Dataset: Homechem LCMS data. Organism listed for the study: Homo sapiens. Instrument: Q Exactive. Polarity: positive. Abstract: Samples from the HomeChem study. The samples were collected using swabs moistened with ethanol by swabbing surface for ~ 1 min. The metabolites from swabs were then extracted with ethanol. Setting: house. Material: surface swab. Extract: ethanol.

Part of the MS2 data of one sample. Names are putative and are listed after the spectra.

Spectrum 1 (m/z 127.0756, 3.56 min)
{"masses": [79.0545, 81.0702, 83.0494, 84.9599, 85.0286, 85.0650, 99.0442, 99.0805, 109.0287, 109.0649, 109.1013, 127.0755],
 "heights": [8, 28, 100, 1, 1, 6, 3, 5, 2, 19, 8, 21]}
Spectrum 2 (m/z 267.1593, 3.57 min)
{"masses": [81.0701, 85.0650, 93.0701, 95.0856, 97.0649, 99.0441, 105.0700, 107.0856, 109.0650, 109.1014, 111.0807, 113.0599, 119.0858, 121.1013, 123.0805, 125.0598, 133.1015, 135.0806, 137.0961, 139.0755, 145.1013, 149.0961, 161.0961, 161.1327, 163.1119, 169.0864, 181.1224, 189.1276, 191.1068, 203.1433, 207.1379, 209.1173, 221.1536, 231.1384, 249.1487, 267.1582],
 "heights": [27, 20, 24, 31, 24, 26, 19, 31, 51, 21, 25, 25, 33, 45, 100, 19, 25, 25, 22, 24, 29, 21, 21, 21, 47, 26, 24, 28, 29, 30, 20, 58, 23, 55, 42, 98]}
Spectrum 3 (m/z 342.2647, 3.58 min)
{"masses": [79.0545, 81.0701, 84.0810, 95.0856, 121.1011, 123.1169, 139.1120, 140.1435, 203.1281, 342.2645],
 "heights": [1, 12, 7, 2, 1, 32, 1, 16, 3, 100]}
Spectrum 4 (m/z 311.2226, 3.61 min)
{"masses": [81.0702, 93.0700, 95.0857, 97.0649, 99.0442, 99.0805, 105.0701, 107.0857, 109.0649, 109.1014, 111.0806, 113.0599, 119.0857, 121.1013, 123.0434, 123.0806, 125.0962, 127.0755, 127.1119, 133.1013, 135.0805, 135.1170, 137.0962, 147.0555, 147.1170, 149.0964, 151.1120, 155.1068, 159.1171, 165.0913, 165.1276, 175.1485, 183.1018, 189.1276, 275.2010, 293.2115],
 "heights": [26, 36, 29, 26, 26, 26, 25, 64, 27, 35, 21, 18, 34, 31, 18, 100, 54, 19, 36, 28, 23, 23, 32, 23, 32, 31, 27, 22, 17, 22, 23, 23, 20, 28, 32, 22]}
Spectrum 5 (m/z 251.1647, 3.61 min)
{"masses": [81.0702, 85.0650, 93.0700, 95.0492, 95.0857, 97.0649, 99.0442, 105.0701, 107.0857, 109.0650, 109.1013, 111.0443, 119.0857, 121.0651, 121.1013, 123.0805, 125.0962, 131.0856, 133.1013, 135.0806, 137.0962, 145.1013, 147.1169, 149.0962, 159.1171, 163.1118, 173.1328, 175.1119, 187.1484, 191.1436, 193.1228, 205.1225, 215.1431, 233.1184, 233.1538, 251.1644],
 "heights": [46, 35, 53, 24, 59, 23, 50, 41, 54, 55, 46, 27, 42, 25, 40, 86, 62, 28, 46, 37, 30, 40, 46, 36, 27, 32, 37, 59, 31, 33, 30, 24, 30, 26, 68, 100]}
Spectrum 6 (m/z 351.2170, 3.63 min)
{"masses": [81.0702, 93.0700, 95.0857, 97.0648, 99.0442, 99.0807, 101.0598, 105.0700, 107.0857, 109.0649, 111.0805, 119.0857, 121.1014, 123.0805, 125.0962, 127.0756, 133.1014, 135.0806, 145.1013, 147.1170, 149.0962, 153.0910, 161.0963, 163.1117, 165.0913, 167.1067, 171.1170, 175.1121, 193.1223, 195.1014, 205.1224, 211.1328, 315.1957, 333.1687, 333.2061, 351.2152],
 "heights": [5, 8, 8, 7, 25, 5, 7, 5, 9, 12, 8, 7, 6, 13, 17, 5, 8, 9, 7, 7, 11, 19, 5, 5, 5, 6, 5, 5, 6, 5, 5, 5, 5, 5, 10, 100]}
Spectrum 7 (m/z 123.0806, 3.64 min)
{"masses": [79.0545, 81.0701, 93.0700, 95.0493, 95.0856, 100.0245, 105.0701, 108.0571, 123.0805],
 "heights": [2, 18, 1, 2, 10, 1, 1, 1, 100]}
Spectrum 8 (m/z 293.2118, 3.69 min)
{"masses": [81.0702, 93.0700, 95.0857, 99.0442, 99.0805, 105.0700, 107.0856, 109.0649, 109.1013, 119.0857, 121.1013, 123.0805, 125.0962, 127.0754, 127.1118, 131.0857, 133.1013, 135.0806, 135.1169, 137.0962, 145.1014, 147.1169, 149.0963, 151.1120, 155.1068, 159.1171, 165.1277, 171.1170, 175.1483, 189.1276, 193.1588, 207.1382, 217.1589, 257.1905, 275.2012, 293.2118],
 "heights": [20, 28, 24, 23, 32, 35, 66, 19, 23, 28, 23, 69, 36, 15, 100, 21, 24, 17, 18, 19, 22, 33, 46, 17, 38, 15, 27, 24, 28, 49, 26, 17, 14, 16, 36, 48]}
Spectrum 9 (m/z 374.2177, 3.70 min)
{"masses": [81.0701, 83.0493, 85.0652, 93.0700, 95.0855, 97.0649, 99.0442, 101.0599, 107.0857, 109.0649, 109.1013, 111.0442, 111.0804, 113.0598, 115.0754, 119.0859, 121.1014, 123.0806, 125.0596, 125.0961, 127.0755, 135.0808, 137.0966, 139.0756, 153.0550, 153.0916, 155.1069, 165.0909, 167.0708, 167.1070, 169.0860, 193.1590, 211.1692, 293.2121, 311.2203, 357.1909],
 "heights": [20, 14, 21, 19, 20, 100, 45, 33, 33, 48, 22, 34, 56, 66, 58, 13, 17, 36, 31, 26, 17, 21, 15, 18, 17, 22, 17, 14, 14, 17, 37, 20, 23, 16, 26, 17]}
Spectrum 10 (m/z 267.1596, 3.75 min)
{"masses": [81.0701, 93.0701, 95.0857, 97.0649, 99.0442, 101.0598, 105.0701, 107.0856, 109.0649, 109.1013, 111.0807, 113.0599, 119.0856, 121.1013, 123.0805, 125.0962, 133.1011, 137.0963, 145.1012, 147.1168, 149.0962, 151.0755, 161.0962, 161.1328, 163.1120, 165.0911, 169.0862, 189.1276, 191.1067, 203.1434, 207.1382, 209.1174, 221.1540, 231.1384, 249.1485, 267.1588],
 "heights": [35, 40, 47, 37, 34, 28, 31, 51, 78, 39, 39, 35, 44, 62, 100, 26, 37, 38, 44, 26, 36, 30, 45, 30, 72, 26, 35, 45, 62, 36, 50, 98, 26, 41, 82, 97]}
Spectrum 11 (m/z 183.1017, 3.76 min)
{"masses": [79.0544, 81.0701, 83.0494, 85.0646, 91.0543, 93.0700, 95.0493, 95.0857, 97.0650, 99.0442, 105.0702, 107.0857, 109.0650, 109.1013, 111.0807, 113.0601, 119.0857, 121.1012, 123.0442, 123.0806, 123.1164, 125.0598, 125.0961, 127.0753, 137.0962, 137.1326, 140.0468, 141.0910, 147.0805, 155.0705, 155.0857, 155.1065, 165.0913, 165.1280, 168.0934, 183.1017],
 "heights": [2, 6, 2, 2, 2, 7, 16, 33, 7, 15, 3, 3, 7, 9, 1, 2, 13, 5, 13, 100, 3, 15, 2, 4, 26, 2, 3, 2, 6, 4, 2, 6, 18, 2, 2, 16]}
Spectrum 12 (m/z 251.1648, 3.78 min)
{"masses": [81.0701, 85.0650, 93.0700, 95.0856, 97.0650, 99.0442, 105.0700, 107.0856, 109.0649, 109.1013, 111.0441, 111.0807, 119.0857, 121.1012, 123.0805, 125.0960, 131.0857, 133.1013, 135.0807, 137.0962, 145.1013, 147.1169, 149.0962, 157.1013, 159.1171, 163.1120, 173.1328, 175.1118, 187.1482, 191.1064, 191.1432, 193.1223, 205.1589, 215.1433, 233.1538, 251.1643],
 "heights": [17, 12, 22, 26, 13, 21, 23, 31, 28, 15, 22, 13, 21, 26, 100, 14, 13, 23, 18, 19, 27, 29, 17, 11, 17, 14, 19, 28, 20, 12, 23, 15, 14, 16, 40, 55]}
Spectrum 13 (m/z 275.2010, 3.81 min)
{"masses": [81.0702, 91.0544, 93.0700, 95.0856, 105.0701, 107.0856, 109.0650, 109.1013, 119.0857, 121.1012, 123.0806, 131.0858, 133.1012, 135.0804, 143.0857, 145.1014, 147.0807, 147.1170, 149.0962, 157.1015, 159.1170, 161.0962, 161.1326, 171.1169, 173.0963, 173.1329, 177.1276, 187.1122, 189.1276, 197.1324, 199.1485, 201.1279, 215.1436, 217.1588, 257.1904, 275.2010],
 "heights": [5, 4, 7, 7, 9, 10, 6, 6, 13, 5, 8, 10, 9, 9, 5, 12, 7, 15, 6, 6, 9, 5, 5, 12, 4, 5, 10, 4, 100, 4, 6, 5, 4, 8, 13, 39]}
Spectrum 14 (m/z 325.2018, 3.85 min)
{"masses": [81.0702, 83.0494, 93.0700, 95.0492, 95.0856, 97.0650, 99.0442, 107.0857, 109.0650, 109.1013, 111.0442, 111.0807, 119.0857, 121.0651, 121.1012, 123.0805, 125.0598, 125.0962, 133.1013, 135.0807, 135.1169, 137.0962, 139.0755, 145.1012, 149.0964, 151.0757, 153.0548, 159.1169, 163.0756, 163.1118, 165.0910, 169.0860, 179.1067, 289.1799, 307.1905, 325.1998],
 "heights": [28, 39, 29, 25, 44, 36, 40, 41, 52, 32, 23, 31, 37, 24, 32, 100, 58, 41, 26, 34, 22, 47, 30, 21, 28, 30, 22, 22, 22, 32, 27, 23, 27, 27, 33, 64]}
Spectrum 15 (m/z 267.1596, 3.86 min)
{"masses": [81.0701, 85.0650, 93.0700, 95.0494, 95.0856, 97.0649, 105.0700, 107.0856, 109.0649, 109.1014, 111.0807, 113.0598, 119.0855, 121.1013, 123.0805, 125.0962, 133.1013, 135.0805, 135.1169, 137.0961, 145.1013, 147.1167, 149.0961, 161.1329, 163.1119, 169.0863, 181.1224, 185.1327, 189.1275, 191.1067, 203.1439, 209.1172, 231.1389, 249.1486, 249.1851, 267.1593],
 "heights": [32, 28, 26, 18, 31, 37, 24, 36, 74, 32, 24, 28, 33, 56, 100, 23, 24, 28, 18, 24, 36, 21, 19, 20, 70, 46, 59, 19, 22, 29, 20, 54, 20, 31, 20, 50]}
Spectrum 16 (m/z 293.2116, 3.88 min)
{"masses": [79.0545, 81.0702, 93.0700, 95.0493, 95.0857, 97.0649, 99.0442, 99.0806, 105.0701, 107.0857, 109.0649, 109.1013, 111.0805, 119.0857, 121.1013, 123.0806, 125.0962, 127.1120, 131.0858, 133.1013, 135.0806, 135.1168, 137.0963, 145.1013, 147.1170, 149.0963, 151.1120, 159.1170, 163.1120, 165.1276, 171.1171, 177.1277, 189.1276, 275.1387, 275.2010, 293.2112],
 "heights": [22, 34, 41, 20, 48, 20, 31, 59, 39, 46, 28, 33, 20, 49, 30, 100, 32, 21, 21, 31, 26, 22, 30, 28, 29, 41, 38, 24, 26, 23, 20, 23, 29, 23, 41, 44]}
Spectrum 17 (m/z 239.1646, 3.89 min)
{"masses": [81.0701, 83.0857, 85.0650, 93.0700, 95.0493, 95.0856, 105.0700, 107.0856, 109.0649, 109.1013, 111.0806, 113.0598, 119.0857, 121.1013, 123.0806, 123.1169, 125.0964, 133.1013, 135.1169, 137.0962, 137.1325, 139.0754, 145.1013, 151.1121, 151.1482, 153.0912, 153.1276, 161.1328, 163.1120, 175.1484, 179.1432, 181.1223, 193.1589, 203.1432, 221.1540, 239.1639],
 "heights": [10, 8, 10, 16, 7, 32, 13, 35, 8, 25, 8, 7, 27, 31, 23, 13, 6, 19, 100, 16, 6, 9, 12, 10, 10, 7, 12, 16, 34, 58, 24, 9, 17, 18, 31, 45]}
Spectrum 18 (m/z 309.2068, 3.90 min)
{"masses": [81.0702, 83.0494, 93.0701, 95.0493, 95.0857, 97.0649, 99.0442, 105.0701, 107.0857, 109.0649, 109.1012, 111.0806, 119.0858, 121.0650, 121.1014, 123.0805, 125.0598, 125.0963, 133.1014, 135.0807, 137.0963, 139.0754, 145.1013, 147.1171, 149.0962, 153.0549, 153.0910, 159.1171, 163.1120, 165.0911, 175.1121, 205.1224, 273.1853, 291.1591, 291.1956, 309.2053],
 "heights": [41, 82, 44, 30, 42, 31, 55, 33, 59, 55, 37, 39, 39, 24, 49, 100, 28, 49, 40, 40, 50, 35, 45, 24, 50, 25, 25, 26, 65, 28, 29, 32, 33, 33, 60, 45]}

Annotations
1 (127.0756): Ion formula C7H11O2+; adduct and structure open.
Peaks:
  79.0545 C6H7+
  81.0702 C6H9+
  83.0494 C5H7O+
  85.0650 C5H9O+
  99.0805 C6H11O+
  109.0649 C7H9O+
  127.0755 precursor
2 (267.1593): Ion formula C15H23O4+; adduct and structure open. Confidence 1.00.
Peaks:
  81.0701 C6H9+
  85.0650 C5H9O+
  93.0701 C7H9+
  95.0856 C7H11+
  97.0649 C6H9O+
  99.0441 C5H7O2+
  105.0700 C8H9+
  107.0856 C8H11+
  109.0650 C7H9O+
  109.1014 C8H13+
  111.0807 C7H11O+
  113.0599 C6H9O2+
  119.0858 C9H11+
  121.1013 C9H13+
  125.0598 C7H9O2+
  133.1015 C10H13+
  135.0806 C9H11O+
  137.0961 C9H13O+
  139.0755 C8H11O2+
  145.1013 C11H13+
  149.0961 C10H13O+
  161.0961 C11H13O+
  161.1327 C12H17+
  163.1119 C11H15O+
  169.0864 C9H13O3+
  181.1224 C11H17O2+
  189.1276 C13H17O+
  191.1068 C12H15O2+
  203.1433 C14H19O+
  207.1379 C13H19O2+
  209.1173 C12H17O3+
  221.1536 C14H21O2+
  231.1384 C15H19O2+
  249.1487 C15H21O3+
  267.1582 precursor
3 (342.2647): Ion formula C19H36NO4+; adduct and structure open. Likely class: Fatty Acyls. Confidence 1.00.
Peaks:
  81.0701 C6H9+
  84.0810 C5H10N+
  95.0856 C7H11+
  123.1169 C9H15+
  139.1120 C9H15O+
  140.1435 C9H18N+
  203.1281 C10H19O4+
  342.2645 precursor
4 (311.2226): Ion formula C18H31O4+; adduct and structure open.
Peaks:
  81.0702 C6H9+
  93.0700 C7H9+
  95.0857 C7H11+
  97.0649 C6H9O+
  99.0442 C5H7O2+
  99.0805 C6H11O+
  105.0701 C8H9+
  107.0857 C8H11+
  109.0649 C7H9O+
  109.1014 C8H13+
  111.0806 C7H11O+
  113.0599 C6H9O2+
  119.0857 C9H11+
  121.1013 C9H13+
  123.0434 C7H7O2+
  125.0962 C8H13O+
  127.0755 C7H11O2+
  127.1119 C8H15O+
  133.1013 C10H13+
  135.0805 C9H11O+
  135.1170 C10H15+
  137.0962 C9H13O+
  147.1170 C11H15+
  149.0964 C10H13O+
  151.1120 C10H15O+
  155.1068 C9H15O2+
  159.1171 C12H15+
  165.0913 C10H13O2+
  165.1276 C11H17O+
  175.1485 C13H19+
  183.1018 C10H15O3+
  275.2010 C18H27O2+
  293.2115 C18H29O3+
5 (251.1647): Level 3: related to the [M+H-H2O]+ ion of 2-Methyl-6-methylidene-9-propan-2-yl-11-oxatricyclo[6.2.1.01,5]undecan-8-ol, C=C1CC2(O)OC3(CC2C(C)C)C(C)CCC13, with +O2 (+31.9898 Da). That gives C15H23O3+. Treat the relationship as a lead only.
Peaks:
  81.0702 C6H9+
  85.0650 C5H9O+
  93.0700 C7H9+
  95.0857 C7H11+
  97.0649 C6H9O+
  99.0442 C5H7O2+
  105.0701 C8H9+
  107.0857 C8H11+
  109.0650 C7H9O+
  109.1013 C8H13+
  111.0443 C6H7O2+
  119.0857 C9H11+
  121.0651 C8H9O+
  121.1013 C9H13+
  131.0856 C10H11+
  133.1013 C10H13+
  135.0806 C9H11O+
  137.0962 C9H13O+
  145.1013 C11H13+
  147.1169 C11H15+
  149.0962 C10H13O+
  159.1171 C12H15+
  163.1118 C11H15O+
  173.1328 C13H17+
  191.1436 C13H19O+
  193.1228 C12H17O2+
  205.1225 C13H17O2+
  233.1538 C15H21O2+
  251.1644 precursor
6 (351.2170): Ion formula C20H31O5+; adduct and structure open. Confidence 1.00.
Peaks:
  81.0702 C6H9+
  93.0700 C7H9+
  95.0857 C7H11+
  97.0648 C6H9O+
  99.0442 C5H7O2+
  99.0807 C6H11O+
  101.0598 C5H9O2+
  105.0700 C8H9+
  107.0857 C8H11+
  109.0649 C7H9O+
  111.0805 C7H11O+
  119.0857 C9H11+
  121.1014 C9H13+
  125.0962 C8H13O+
  127.0756 C7H11O2+
  133.1014 C10H13+
  135.0806 C9H11O+
  145.1013 C11H13+
  147.1170 C11H15+
  149.0962 C10H13O+
  153.0910 C9H13O2+
  161.0963 C11H13O+
  163.1117 C11H15O+
  165.0913 C10H13O2+
  167.1067 C10H15O2+
  171.1170 C13H15+
  175.1121 C12H15O+
  193.1223 C12H17O2+
  195.1014 C11H15O3+
  205.1224 C13H17O2+
  211.1328 C12H19O3+
  315.1957 C20H27O3+
  333.2061 C20H29O4+
  351.2152 precursor
7 (123.0806): Ion formula C8H11O+; adduct and structure open. Confidence 1.00.
Peaks:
  79.0545 C6H7+
  81.0701 C6H9+
  93.0700 C7H9+
  95.0493 C6H7O+
  95.0856 C7H11+
  105.0701 C8H9+
8 (293.2118): Ion formula C18H29O3+; adduct and structure open. Confidence 1.00.
Peaks:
  81.0702 C6H9+
  93.0700 C7H9+
  95.0857 C7H11+
  99.0442 C5H7O2+
  99.0805 C6H11O+
  105.0700 C8H9+
  107.0856 C8H11+
  109.0649 C7H9O+
  109.1013 C8H13+
  119.0857 C9H11+
  121.1013 C9H13+
  125.0962 C8H13O+
  127.0754 C7H11O2+
  127.1118 C8H15O+
  131.0857 C10H11+
  133.1013 C10H13+
  135.0806 C9H11O+
  135.1169 C10H15+
  137.0962 C9H13O+
  145.1014 C11H13+
  147.1169 C11H15+
  149.0963 C10H13O+
  151.1120 C10H15O+
  155.1068 C9H15O2+
  159.1171 C12H15+
  165.1277 C11H17O+
  175.1483 C13H19+
  189.1276 C13H17O+
  193.1588 C13H21O+
  207.1382 C13H19O2+
  217.1589 C15H21O+
  257.1905 C18H25O+
  275.2012 C18H27O2+
  293.2118 precursor
9 (374.2177): Likely formula C18H28O7 ([M+NH4]+, ion C18H32NO7+).
Peaks:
  81.0701 C6H9+
  83.0493 C5H7O+
  85.0652 C5H9O+
  93.0700 C7H9+
  95.0855 C7H11+
  97.0649 C6H9O+
  99.0442 C5H7O2+
  101.0599 C5H9O2+
  107.0857 C8H11+
  109.0649 C7H9O+
  109.1013 C8H13+
  111.0442 C6H7O2+
  111.0804 C7H11O+
  113.0598 C6H9O2+
  115.0754 C6H11O2+
  119.0859 C9H11+
  121.1014 C9H13+
  125.0596 C7H9O2+
  125.0961 C8H13O+
  127.0755 C7H11O2+
  135.0808 C9H11O+
  137.0966 C9H13O+
  139.0756 C8H11O2+
  153.0550 C8H9O3+
  153.0916 C9H13O2+
  155.1069 C9H15O2+
  165.0909 C10H13O2+
  167.0708 C9H11O3+
  167.1070 C10H15O2+
  169.0860 C9H13O3+
  193.1590 C13H21O+
  211.1692 C13H23O2+
  357.1909 C18H29O7+
10 (267.1596): Ion formula C15H23O4+; adduct and structure open. Confidence 1.00.
Peaks:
  81.0701 C6H9+
  93.0701 C7H9+
  95.0857 C7H11+
  97.0649 C6H9O+
  99.0442 C5H7O2+
  101.0598 C5H9O2+
  105.0701 C8H9+
  107.0856 C8H11+
  109.0649 C7H9O+
  109.1013 C8H13+
  111.0807 C7H11O+
  113.0599 C6H9O2+
  119.0856 C9H11+
  121.1013 C9H13+
  125.0962 C8H13O+
  133.1011 C10H13+
  137.0963 C9H13O+
  145.1012 C11H13+
  147.1168 C11H15+
  149.0962 C10H13O+
  151.0755 C9H11O2+
  161.0962 C11H13O+
  161.1328 C12H17+
  163.1120 C11H15O+
  165.0911 C10H13O2+
  169.0862 C9H13O3+
  189.1276 C13H17O+
  191.1067 C12H15O2+
  203.1434 C14H19O+
  207.1382 C13H19O2+
  209.1174 C12H17O3+
  221.1540 C14H21O2+
  231.1384 C15H19O2+
  249.1485 C15H21O3+
  267.1588 precursor
11 (183.1017): Ion formula C10H15O3+; adduct and structure open. Confidence 1.00.
Peaks:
  81.0701 C6H9+
  93.0700 C7H9+
  95.0493 C6H7O+
  95.0857 C7H11+
  97.0650 C6H9O+
  99.0442 C5H7O2+
  109.0650 C7H9O+
  109.1013 C8H13+
  119.0857 C9H11+
  121.1012 C9H13+
  123.0442 C7H7O2+
  125.0598 C7H9O2+
  137.0962 C9H13O+
  147.0805 C10H11O+
  155.0705 C8H11O3+
  155.1065 C9H15O2+
  165.0913 C10H13O2+
  183.1017 precursor
12 (251.1648): Ion formula C15H23O3+; adduct and structure open. Confidence 1.00.
Peaks:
  81.0701 C6H9+
  85.0650 C5H9O+
  93.0700 C7H9+
  95.0856 C7H11+
  97.0650 C6H9O+
  99.0442 C5H7O2+
  105.0700 C8H9+
  107.0856 C8H11+
  109.0649 C7H9O+
  109.1013 C8H13+
  111.0441 C6H7O2+
  111.0807 C7H11O+
  119.0857 C9H11+
  121.1012 C9H13+
  125.0960 C8H13O+
  131.0857 C10H11+
  133.1013 C10H13+
  135.0807 C9H11O+
  137.0962 C9H13O+
  145.1013 C11H13+
  147.1169 C11H15+
  149.0962 C10H13O+
  157.1013 C12H13+
  159.1171 C12H15+
  163.1120 C11H15O+
  173.1328 C13H17+
  175.1118 C12H15O+
  187.1482 C14H19+
  191.1064 C12H15O2+
  191.1432 C13H19O+
  193.1223 C12H17O2+
  205.1589 C14H21O+
  215.1433 C15H19O+
  233.1538 C15H21O2+
  251.1643 precursor
13 (275.2010): Ion formula C18H27O2+; adduct and structure open. Confidence 1.00.
Peaks:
  81.0702 C6H9+
  91.0544 C7H7+
  93.0700 C7H9+
  95.0856 C7H11+
  105.0701 C8H9+
  107.0856 C8H11+
  109.0650 C7H9O+
  109.1013 C8H13+
  119.0857 C9H11+
  121.1012 C9H13+
  131.0858 C10H11+
  133.1012 C10H13+
  135.0804 C9H11O+
  143.0857 C11H11+
  145.1014 C11H13+
  147.0807 C10H11O+
  147.1170 C11H15+
  149.0962 C10H13O+
  157.1015 C12H13+
  159.1170 C12H15+
  161.0962 C11H13O+
  161.1326 C12H17+
  171.1169 C13H15+
  173.1329 C13H17+
  177.1276 C12H17O+
  187.1122 C13H15O+
  189.1276 C13H17O+
  197.1324 C15H17+
  199.1485 C15H19+
  201.1279 C14H17O+
  215.1436 C15H19O+
  217.1588 C15H21O+
  257.1904 C18H25O+
  275.2010 precursor
14 (325.2018): Ion formula C18H29O5+; adduct and structure open.
Peaks:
  81.0702 C6H9+
  83.0494 C5H7O+
  93.0700 C7H9+
  95.0492 C6H7O+
  95.0856 C7H11+
  97.0650 C6H9O+
  99.0442 C5H7O2+
  107.0857 C8H11+
  109.0650 C7H9O+
  109.1013 C8H13+
  111.0442 C6H7O2+
  111.0807 C7H11O+
  119.0857 C9H11+
  121.0651 C8H9O+
  121.1012 C9H13+
  125.0598 C7H9O2+
  125.0962 C8H13O+
  133.1013 C10H13+
  135.0807 C9H11O+
  135.1169 C10H15+
  137.0962 C9H13O+
  139.0755 C8H11O2+
  145.1012 C11H13+
  149.0964 C10H13O+
  151.0757 C9H11O2+
  153.0548 C8H9O3+
  159.1169 C12H15+
  163.0756 C10H11O2+
  163.1118 C11H15O+
  165.0910 C10H13O2+
  169.0860 C9H13O3+
  179.1067 C11H15O2+
  289.1799 C18H25O3+
  307.1905 C18H27O4+
  325.1998 precursor
15 (267.1596): Ion formula C15H23O4+; adduct and structure open.
Peaks:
  81.0701 C6H9+
  85.0650 C5H9O+
  93.0700 C7H9+
  95.0494 C6H7O+
  95.0856 C7H11+
  97.0649 C6H9O+
  105.0700 C8H9+
  107.0856 C8H11+
  109.0649 C7H9O+
  109.1014 C8H13+
  111.0807 C7H11O+
  113.0598 C6H9O2+
  119.0855 C9H11+
  121.1013 C9H13+
  125.0962 C8H13O+
  133.1013 C10H13+
  135.0805 C9H11O+
  135.1169 C10H15+
  137.0961 C9H13O+
  145.1013 C11H13+
  147.1167 C11H15+
  149.0961 C10H13O+
  161.1329 C12H17+
  163.1119 C11H15O+
  169.0863 C9H13O3+
  181.1224 C11H17O2+
  185.1327 C14H17+
  189.1275 C13H17O+
  191.1067 C12H15O2+
  203.1439 C14H19O+
  209.1172 C12H17O3+
  231.1389 C15H19O2+
  249.1486 C15H21O3+
  267.1593 precursor
16 (293.2116): Ion formula C18H29O3+; adduct and structure open.
Peaks:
  79.0545 C6H7+
  81.0702 C6H9+
  93.0700 C7H9+
  95.0493 C6H7O+
  95.0857 C7H11+
  97.0649 C6H9O+
  99.0442 C5H7O2+
  99.0806 C6H11O+
  105.0701 C8H9+
  107.0857 C8H11+
  109.0649 C7H9O+
  109.1013 C8H13+
  111.0805 C7H11O+
  119.0857 C9H11+
  121.1013 C9H13+
  125.0962 C8H13O+
  127.1120 C8H15O+
  131.0858 C10H11+
  133.1013 C10H13+
  135.0806 C9H11O+
  135.1168 C10H15+
  137.0963 C9H13O+
  145.1013 C11H13+
  147.1170 C11H15+
  149.0963 C10H13O+
  151.1120 C10H15O+
  159.1170 C12H15+
  163.1120 C11H15O+
  165.1276 C11H17O+
  177.1277 C12H17O+
  189.1276 C13H17O+
  275.2010 C18H27O2+
  293.2112 precursor
17 (239.1646): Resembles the [M+H-H2O]+ spectrum of 5-hydroxyculmorin (CC1(C)C(O)CCC2(C)C3C(O)CC2(C)C(O)C31, m/z 237.1849); the precursor differs by +O -CH2. That gives C14H23O3+. Treat the relationship as a lead only.
Peaks:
  81.0701 C6H9+
  83.0857 C6H11+
  85.0650 C5H9O+
  93.0700 C7H9+
  95.0493 C6H7O+
  95.0856 C7H11+
  105.0700 C8H9+
  107.0856 C8H11+
  109.0649 C7H9O+
  109.1013 C8H13+
  111.0806 C7H11O+
  113.0598 C6H9O2+
  119.0857 C9H11+
  121.1013 C9H13+
  123.1169 C9H15+
  125.0964 C8H13O+
  133.1013 C10H13+
  135.1169 C10H15+
  137.0962 C9H13O+
  137.1325 C10H17+
  139.0754 C8H11O2+
  145.1013 C11H13+
  151.1121 C10H15O+
  161.1328 C12H17+
  163.1120 C11H15O+
  175.1484 C13H19+
  179.1432 C12H19O+
  193.1589 C13H21O+
  203.1432 C14H19O+
  221.1540 C14H21O2+
  239.1639 precursor
18 (309.2068): Ion formula C18H29O4+; adduct and structure open. Confidence 0.99.
Peaks:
  81.0702 C6H9+
  83.0494 C5H7O+
  93.0701 C7H9+
  95.0493 C6H7O+
  95.0857 C7H11+
  97.0649 C6H9O+
  99.0442 C5H7O2+
  105.0701 C8H9+
  107.0857 C8H11+
  109.0649 C7H9O+
  109.1012 C8H13+
  111.0806 C7H11O+
  119.0858 C9H11+
  121.0650 C8H9O+
  121.1014 C9H13+
  125.0598 C7H9O2+
  125.0963 C8H13O+
  133.1014 C10H13+
  135.0807 C9H11O+
  137.0963 C9H13O+
  139.0754 C8H11O2+
  145.1013 C11H13+
  147.1171 C11H15+
  149.0962 C10H13O+
  153.0549 C8H9O3+
  153.0910 C9H13O2+
  159.1171 C12H15+
  163.1120 C11H15O+
  165.0911 C10H13O2+
  175.1121 C12H15O+
  205.1224 C13H17O2+
  273.1853 C18H25O2+
  291.1956 C18H27O3+
  309.2053 precursor
